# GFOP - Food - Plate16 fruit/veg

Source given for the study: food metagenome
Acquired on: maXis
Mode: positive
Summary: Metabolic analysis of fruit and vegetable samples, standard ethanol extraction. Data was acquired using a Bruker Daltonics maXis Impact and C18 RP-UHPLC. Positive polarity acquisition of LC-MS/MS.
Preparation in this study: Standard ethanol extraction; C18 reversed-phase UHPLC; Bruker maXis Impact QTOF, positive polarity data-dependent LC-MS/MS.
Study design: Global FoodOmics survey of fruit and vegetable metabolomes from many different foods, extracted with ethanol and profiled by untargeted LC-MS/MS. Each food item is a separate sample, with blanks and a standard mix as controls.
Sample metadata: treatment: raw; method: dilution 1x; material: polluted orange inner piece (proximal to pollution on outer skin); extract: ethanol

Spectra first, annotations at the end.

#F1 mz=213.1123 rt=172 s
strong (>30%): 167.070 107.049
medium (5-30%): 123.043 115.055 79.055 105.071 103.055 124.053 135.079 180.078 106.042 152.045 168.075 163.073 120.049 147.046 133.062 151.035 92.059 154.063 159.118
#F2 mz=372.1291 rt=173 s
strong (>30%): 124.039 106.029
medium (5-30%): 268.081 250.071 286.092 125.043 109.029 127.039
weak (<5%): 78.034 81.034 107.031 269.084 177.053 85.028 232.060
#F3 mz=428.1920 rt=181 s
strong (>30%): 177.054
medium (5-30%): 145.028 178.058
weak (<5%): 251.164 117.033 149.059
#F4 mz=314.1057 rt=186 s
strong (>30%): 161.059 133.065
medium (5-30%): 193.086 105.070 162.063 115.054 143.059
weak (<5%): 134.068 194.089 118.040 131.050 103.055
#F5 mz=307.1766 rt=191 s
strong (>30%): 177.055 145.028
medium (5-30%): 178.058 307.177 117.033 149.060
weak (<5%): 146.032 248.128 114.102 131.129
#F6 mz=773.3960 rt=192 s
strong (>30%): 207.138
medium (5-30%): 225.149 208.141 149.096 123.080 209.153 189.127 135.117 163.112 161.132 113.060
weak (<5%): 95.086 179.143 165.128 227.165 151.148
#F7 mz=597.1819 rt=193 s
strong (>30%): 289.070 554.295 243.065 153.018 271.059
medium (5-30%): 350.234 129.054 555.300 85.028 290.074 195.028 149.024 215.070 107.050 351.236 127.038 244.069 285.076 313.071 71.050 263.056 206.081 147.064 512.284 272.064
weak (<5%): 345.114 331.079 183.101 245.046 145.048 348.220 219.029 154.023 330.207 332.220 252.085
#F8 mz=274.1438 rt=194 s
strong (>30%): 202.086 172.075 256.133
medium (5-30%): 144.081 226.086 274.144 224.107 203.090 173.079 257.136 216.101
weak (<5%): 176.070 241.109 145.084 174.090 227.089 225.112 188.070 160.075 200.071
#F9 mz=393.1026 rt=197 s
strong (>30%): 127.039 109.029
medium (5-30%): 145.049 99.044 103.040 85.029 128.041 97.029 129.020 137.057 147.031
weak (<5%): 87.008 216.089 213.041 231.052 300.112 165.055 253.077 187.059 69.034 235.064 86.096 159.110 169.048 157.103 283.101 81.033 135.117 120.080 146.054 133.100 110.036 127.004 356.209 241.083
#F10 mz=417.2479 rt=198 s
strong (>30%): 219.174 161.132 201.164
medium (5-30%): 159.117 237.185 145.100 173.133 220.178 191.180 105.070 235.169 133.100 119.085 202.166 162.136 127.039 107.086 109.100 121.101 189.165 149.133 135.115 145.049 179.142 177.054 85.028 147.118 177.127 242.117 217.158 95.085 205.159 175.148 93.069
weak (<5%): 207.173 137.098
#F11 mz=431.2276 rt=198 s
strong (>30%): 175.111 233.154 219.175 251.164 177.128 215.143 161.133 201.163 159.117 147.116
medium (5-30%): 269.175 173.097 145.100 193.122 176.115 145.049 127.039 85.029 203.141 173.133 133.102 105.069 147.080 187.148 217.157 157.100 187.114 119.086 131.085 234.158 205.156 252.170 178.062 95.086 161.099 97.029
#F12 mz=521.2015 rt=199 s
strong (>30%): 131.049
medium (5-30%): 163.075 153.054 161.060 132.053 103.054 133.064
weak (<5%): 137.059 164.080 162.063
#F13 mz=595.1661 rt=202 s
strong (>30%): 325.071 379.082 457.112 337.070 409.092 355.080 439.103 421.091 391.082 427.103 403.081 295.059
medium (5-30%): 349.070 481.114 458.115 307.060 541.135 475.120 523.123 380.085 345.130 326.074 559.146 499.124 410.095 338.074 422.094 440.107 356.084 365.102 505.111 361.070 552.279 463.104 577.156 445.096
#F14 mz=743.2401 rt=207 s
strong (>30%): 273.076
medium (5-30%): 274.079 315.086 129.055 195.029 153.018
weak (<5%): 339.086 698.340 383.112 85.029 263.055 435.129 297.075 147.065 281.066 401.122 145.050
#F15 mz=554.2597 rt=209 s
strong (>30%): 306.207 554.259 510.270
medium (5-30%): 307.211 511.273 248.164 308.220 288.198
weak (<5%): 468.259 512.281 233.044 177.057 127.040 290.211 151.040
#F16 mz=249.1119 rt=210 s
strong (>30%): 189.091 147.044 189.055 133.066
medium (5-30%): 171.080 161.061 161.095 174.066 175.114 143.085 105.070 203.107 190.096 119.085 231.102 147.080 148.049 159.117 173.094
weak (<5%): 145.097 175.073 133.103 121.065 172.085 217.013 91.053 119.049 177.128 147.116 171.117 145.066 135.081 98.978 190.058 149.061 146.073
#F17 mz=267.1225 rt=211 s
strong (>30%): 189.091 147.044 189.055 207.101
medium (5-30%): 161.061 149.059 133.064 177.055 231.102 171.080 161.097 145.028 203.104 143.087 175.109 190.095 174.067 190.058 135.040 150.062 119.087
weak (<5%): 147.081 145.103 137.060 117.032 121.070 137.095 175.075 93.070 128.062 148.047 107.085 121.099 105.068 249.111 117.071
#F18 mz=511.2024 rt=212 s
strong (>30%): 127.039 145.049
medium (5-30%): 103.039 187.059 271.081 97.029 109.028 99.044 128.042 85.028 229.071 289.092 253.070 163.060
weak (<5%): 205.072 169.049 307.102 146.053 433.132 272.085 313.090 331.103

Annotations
F1 (213.1123): C11H17O4+; most likely C11H16O4 as [M+H]+. No structure assigned. Likely class: Phenols.
Peaks:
- m/z 167.070 C9H11O3+ (loss of C2H6O)
- m/z 123.043 C7H7O2+ (loss of C4H10O2)
- m/z 115.055 C9H7+ (loss of C2H10O4)
- m/z 107.049 C7H7O+
- m/z 103.055 C8H7+
- m/z 79.055 C6H7+
F2 (372.1291): C16H22NO9+; most likely C16H21NO9 as [M+H]+. No structure assigned.
Peaks:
- m/z 286.092 C12H16NO7+ (loss of C4H6O2)
- m/z 268.081 C12H14NO6+
- m/z 250.071 C12H12NO5+
- m/z 127.039 C6H7O3+
- m/z 124.039 C6H6NO2+
- m/z 109.029 C6H5O2+
- m/z 106.029 C6H4NO+
- m/z 78.034 C5H4N+
Ranked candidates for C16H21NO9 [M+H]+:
- CC(C)(OC1OC(COC(=O)c2cccnc2)C(O)C(O)C1O)C(=O)O (in silico) 13%
- not listed 87%
F3 (428.1920): Ion formula C20H30NO9+; adduct and structure open. Confidence 0.94.
Peaks:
- m/z 177.054 C10H9O3+
- m/z 145.028 C9H5O2+
F4 (314.1057): Ion formula C14H20NO5S+; adduct and structure open. Confidence 0.99.
Peaks:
- m/z 193.086 C11H13O3+
- m/z 161.059 C10H9O2+
- m/z 133.065 C9H9O+
- m/z 115.054 C9H7+
- m/z 105.070 C8H9+
F5 (307.1766): Neutral formula C15H22N4O3 ([M+H]+); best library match Feruloyl agmatine, SMILES COc1cc(C=CC(=O)NCCCCN=C(N)N)ccc1O. Stereochemistry is not determined. Compound class: Phenylpropanoids and polyketides > Cinnamic acids and derivatives.
Peaks:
- m/z 307.177 C15H23N4O3+ (precursor)
- m/z 248.128 C14H18NO3+ (piece *CCCCNC(=O)C=Cc1ccc(O)c(OC)c1)
- m/z 177.055 C10H9O3+ feruloyl acylium
- m/z 149.060 C9H9O2+ (piece *C=Cc1ccc(O)c(OC)c1)
- m/z 145.028 C9H5O2+
- m/z 131.129 C5H15N4+ (piece *NCCCCN=C(N)N)
- m/z 117.033 C8H5O+
- m/z 114.102 C5H12N3+ (piece *CCCCN=C(N)N)
F6 (773.3960): Ion formula C38H61O16+; adduct and structure open. Confidence 0.98.
Peaks:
- m/z 225.149 C13H21O3+
- m/z 209.153 C13H21O2+
- m/z 207.138 C13H19O2+
- m/z 189.127 C13H17O+
- m/z 163.112 C11H15O+
- m/z 161.132 C12H17+
- m/z 149.096 C10H13O+
- m/z 135.117 C10H15+
- m/z 123.080 C8H11O+
- m/z 113.060 C6H9O2+
- m/z 95.086 C7H11+
Ranked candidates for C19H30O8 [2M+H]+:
- CC1=C(C=CC(C)O)C(C)(C)CC(OC2OC(CO)C(O)C(O)C2O)C1=O (in silico) 13%
- Apocynoside I, CC(O)C=CC1C(COC2OC(CO)C(O)C(O)C2O)=CC(=O)CC1(C)C 5%
- CC1=CC(=O)CC(C)(C)C1=CC(O)C(C)OC1OC(CO)C(O)C(O)C1O 4%
- CC1=C(C=CC(C)OC2OC(CO)C(O)C(O)C2O)C(C)(C)CC(O)C1=O 4%
- not listed 74%
F7 (597.1819): C27H33O15+; most likely C27H32O15 as [M+H]+. No structure assigned. Likely class: Flavonoids. Confidence 0.97.
Peaks:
- m/z 313.071 C17H13O6+
- m/z 289.070 C15H13O6+
- m/z 285.076 C16H13O5+
- m/z 271.059 C15H11O5+
- m/z 243.065 C14H11O4+
- m/z 215.070 C13H11O3+
- m/z 195.028 C9H7O5+
- m/z 183.101 C10H15O3+
- m/z 153.018 C7H5O4+
- m/z 149.024 C8H5O3+
- m/z 147.064 C6H11O4+
- m/z 129.054 C6H9O3+
- m/z 127.038 C6H7O3+
- m/z 107.050 C7H7O+
- m/z 85.028 C4H5O2+
F8 (274.1438): C16H20NO3+; most likely C16H19NO3 as [M+H]+. No structure assigned. Likely class: Quinolines and derivatives.
Peaks:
- m/z 274.144 C16H20NO3+ (precursor)
- m/z 256.133 C16H18NO2+ (loss of H2O)
- m/z 226.086 C14H12NO2+ (loss of C2H8O)
- m/z 224.107 C15H14NO+ (loss of CH6O2)
- m/z 216.101 C13H14NO2+ (loss of C3H6O)
- m/z 202.086 C12H12NO2+ (loss of C4H8O)
- m/z 176.070 C10H10NO2+ (loss of C6H10O)
- m/z 172.075 C11H10NO+
- m/z 144.081 C10H10N+
Ranked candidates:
- COc1c(CC2OC2(C)C)c(=O)n(C)c2ccccc12 as [M+H]+ 14%
- Edulinine, COc1c(CC(O)C(C)(C)O)c(=O)n(C)c2ccccc12 as [M+H-H2O]+ 11%
- Orijanone, COc1c(CC(=O)C(C)C)c(=O)n(C)c2ccccc12 as [M+H]+ 11%
- COc1c2c(nc3c(C)cccc13)OC(C(C)(C)O)C2 as [M+H]+ (in silico) 6%
- not listed 58%
F9 (393.1026): Ion formula C15H21O12+; adduct and structure open. Confidence 0.98.
Peaks:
- m/z 145.049 C6H9O4+
- m/z 127.039 C6H7O3+
- m/z 109.029 C6H5O2+
- m/z 99.044 C5H7O2+
- m/z 97.029 C5H5O2+
- m/z 87.008 C3H3O3+
- m/z 85.029 C4H5O2+
F10 (417.2479): C21H37O8+; most likely C21H36O8 as [M+H]+. No structure assigned. Likely class: Prenol lipids. Confidence 0.94.
Peaks:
- m/z 237.185 C15H25O2+
- m/z 235.169 C15H23O2+
- m/z 219.174 C15H23O+
- m/z 217.158 C15H21O+
- m/z 205.159 C14H21O+
- m/z 201.164 C15H21+
- m/z 191.180 C14H23+
- m/z 179.142 C12H19O+
- m/z 177.127 C12H17O+
- m/z 177.054 C10H9O3+
- m/z 175.148 C13H19+
- m/z 173.133 C13H17+
- m/z 161.132 C12H17+
- m/z 159.117 C12H15+
- m/z 149.133 C11H17+
- m/z 147.118 C11H15+
- m/z 145.100 C11H13+
- m/z 145.049 C6H9O4+
- m/z 133.100 C10H13+
- m/z 127.039 C6H7O3+
- m/z 121.101 C9H13+
- m/z 119.085 C9H11+
- m/z 109.100 C8H13+
- m/z 107.086 C8H11+
- m/z 105.070 C8H9+
- m/z 95.085 C7H11+
- m/z 93.069 C7H9+
- m/z 85.028 C4H5O2+
F11 (431.2276): C21H35O9+; most likely C21H34O9 as [M+H]+. No structure assigned. Likely class: Prenol lipids. Confidence 0.96.
Peaks:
- m/z 269.175 C15H25O4+
- m/z 251.164 C15H23O3+
- m/z 233.154 C15H21O2+
- m/z 219.175 C15H23O+
- m/z 215.143 C15H19O+
- m/z 201.163 C15H21+
- m/z 193.122 C12H17O2+
- m/z 187.148 C14H19+
- m/z 178.062 C10H10O3+•
- m/z 177.128 C12H17O+
- m/z 175.111 C12H15O+
- m/z 173.133 C13H17+
- m/z 161.133 C12H17+
- m/z 159.117 C12H15+
- m/z 157.100 C12H13+
- m/z 147.116 C11H15+
- m/z 147.080 C10H11O+
- m/z 145.100 C11H13+
- m/z 145.049 C6H9O4+
- m/z 133.102 C10H13+
- m/z 131.085 C10H11+
- m/z 127.039 C6H7O3+
- m/z 119.086 C9H11+
- m/z 105.069 C8H9+
- m/z 97.029 C5H5O2+
- m/z 95.086 C7H11+
- m/z 85.029 C4H5O2+
F12 (521.2015): Ion formula C26H33O11+; adduct and structure open.
Peaks:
- m/z 163.075 C10H11O2+
- m/z 161.060 C10H9O2+
- m/z 153.054 C8H9O3+
- m/z 133.064 C9H9O+
- m/z 131.049 C9H7O+
- m/z 103.054 C8H7+
F13 (595.1661): [M+H]+ of Vicenin 2 (C27H30O15); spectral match. O=c1cc(-c2ccc(O)cc2)oc2c(C3OC(CO)C(O)C(O)C3O)c(O)c(C3OC(CO)C(O)C(O)C3O)c(O)c12 Ambiguous: 5,7-dihydroxy-3-(4-hydroxyphenyl)-6,8-bis[3,4,5-trihydroxy-6-(hydroxymethyl)oxan-2-yl]chromen-4-one (O=c1c(-c2ccc(O)cc2)coc2c(C3OC(CO)C(O)C(O)C3O)c(O)c(C3OC(CO)C(O)C(O)C3O)c(O)c12) fits too.
Peaks:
- m/z 577.156 C27H29O14+ (loss of H2O)
- m/z 559.146 C27H27O13+ (loss of 2 H2O)
- m/z 541.135 C27H25O12+ (loss of 3 H2O)
- m/z 523.123 C27H23O11+ (loss of H8O4)
- m/z 499.124 C25H23O11+ (loss of C2H8O4)
- m/z 481.114 C25H21O10+
- m/z 457.112 C23H21O10+
- m/z 427.103 C22H19O9+
- m/z 365.102 C21H17O6+
- m/z 355.080 C19H15O7+
- m/z 337.070 C19H13O6+
- m/z 325.071 C18H13O6+
- m/z 307.060 C18H11O5+
- m/z 295.059 C17H11O5+
F14 (743.2401): C33H43O19+; most likely C33H42O19 as [M+H]+. No structure assigned. Confidence 0.97.
Peaks:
- m/z 339.086 C19H15O6+
- m/z 315.086 C17H15O6+
- m/z 273.076 C15H13O5+
- m/z 195.029 C9H7O5+
- m/z 153.018 C7H5O4+
- m/z 129.055 C6H9O3+
F15 (554.2597): Ion formula probably C27H40NO11+.
Peaks:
- m/z 510.270 C26H40NO9+ (loss of CO2)
- m/z 468.259 C24H38NO8+ (loss of C3H2O3)
- m/z 306.207 C18H28NO3+
- m/z 248.164 C15H22NO2+
F16 (249.1119): Ion formula C14H17O4+; adduct and structure open.
Peaks:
- m/z 231.102 C14H15O3+ (loss of H2O)
- m/z 203.107 C13H15O2+ (loss of CH2O2)
- m/z 189.091 C12H13O2+ (loss of C2H4O2)
- m/z 189.055 C11H9O3+ (loss of C3H8O)
- m/z 171.080 C12H11O+ (loss of C2H6O3)
- m/z 161.095 C11H13O+ (loss of C3H4O3)
- m/z 161.061 C10H9O2+ (loss of C4H8O2)
- m/z 159.117 C12H15+ (loss of C2H2O4)
- m/z 147.080 C10H11O+
- m/z 147.044 C9H7O2+
- m/z 143.085 C11H11+
- m/z 119.085 C9H11+
- m/z 105.070 C8H9+
Ranked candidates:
- 3-(7-hydroxy-2,2-dimethylchromen-6-yl)propanoic acid, CC1(C)C=Cc2cc(CCC(=O)O)c(O)cc2O1 as [M+H]+ 11%
- CC(C)(O)C1Cc2c(ccc(CCC(=O)O)c2O)O1 as [M+H-H2O]+ 3%
- not listed 86%
F17 (267.1225): C14H19O5+; most likely C14H18O5 as [M+H]+. No structure assigned. Likely class: Coumarans.
Peaks:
- m/z 231.102 C14H15O3+ (loss of 2 H2O)
- m/z 207.101 C12H15O3+ (loss of C2H4O2)
- m/z 189.091 C12H13O2+ (loss of C2H6O3)
- m/z 189.055 C11H9O3+ (loss of C3H10O2)
- m/z 177.055 C10H9O3+ (loss of C4H10O2)
- m/z 171.080 C12H11O+ (loss of C2H8O4)
- m/z 149.059 C9H9O2+
- m/z 147.081 C10H11O+
- m/z 147.044 C9H7O2+
- m/z 145.028 C9H5O2+
- m/z 133.064 C9H9O+
Ranked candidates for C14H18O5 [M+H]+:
- CC(C)(O)C1Cc2c(ccc(CCC(=O)O)c2O)O1 26%
- CC(C)(O)C1Cc2ccc(CCC(=O)O)c(O)c2O1 20%
- CC(C)(O)C1Cc2cc(CCC(=O)O)c(O)cc2O1 (in silico) 4%
- CC1(C)Oc2cc(O)c(CCC(=O)O)cc2CC1O 4%
- not listed 46%
F18 (511.2024): Ion formula C21H35O14+; adduct and structure open. Confidence 0.97.
Peaks:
- m/z 289.092 C12H17O8+
- m/z 271.081 C12H15O7+
- m/z 253.070 C12H13O6+
- m/z 229.071 C10H13O6+
- m/z 187.059 C8H11O5+
- m/z 163.060 C6H11O5+
- m/z 145.049 C6H9O4+
- m/z 127.039 C6H7O3+
- m/z 109.028 C6H5O2+
- m/z 103.039 C4H7O3+
- m/z 99.044 C5H7O2+
- m/z 97.029 C5H5O2+
- m/z 85.028 C4H5O2+
